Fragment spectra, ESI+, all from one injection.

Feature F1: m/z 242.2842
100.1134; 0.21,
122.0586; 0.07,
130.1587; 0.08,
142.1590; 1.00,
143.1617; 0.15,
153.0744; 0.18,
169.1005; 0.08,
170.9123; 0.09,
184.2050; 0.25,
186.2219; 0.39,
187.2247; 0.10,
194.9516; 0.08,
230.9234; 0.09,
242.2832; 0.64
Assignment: The ion is C16H36N+. Likely class: Organonitrogen compounds. Confidence 0.99. Retention 4.8 min.
Fragment ions: m/z 100.1134 C6H14N+; m/z 130.1587 C8H20N+; m/z 142.1590 C9H20N+; m/z 184.2050 C12H26N+; m/z 186.2219 C12H28N+; m/z 242.2832 precursor

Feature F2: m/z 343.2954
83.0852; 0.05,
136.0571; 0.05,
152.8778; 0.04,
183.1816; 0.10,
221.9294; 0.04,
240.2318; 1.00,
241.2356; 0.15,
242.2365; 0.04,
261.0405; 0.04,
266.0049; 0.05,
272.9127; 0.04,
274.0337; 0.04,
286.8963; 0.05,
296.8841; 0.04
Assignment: The ion is C19H39N2O3+. Likely class: Carboxylic acids and derivatives. Confidence 0.92. Retention 5.2 min.
Fragment ions: m/z 83.0852 C6H11+; m/z 240.2318 C15H30NO+

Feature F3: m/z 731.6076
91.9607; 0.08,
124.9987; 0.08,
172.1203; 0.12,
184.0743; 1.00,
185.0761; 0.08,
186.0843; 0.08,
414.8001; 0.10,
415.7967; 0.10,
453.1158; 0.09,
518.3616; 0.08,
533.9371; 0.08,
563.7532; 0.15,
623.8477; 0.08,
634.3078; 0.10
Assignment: Lipid: SM 36:1;O2 (C41H83N2O6P, [M+H]+). Retention 6.7 min.
Fragment ions: m/z 518.3616 C27H53NO6P+

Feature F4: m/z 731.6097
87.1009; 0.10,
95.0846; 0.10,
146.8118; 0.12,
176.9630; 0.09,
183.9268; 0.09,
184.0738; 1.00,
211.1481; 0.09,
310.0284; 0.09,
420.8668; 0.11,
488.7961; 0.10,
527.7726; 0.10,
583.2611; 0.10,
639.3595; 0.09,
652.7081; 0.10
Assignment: SM 36:1;O2, C41H83N2O6P, [M+H]+; sphingomyelin by its class-specific fragments. Sum composition; the individual chains are not resolved. Retention 6.8 min.
Fragment ions: m/z 95.0846 C7H11+; m/z 211.1481 C16H19+

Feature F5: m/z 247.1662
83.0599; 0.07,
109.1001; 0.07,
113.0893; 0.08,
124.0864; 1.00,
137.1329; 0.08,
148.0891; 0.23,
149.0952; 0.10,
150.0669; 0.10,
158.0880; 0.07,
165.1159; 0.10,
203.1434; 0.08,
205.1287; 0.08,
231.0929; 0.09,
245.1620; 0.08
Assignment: The ion is C12H19N6+. Confidence 0.94. Retention 8.8 min.
Fragment ions: m/z 83.0599 C4H7N2+; m/z 109.1001 C8H13+; m/z 124.0864 C6H10N3+

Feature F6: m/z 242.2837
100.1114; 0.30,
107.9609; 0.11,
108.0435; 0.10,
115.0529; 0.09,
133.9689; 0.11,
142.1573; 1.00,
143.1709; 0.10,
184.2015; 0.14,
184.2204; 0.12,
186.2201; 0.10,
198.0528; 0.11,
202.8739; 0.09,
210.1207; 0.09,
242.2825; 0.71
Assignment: The ion is C16H36N+. Likely class: Organonitrogen compounds. Confidence 0.99. Retention 11.7 min.
Fragment ions: m/z 100.1114 C6H14N+; m/z 142.1573 C9H20N+; m/z 186.2201 C12H28N+; m/z 242.2825 precursor

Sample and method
Organism: Homo sapiens
Acquired on: maXis
Preparation in this study: Breast milk extracted with different solvents; C18 reversed-phase UHPLC, Bruker maXis Impact, positive mode LC-MS/MS.
Study design: Human breast milk was extracted with different solvents to compare extraction efficiency for untargeted metabolomics. Runs include blanks, dilution tests and solvent screen samples.
Material: breast milk
Method: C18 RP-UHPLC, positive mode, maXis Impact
Dataset: Breast Milk metabolomics - Solvent Screen
Tags: Breast Milk
Repository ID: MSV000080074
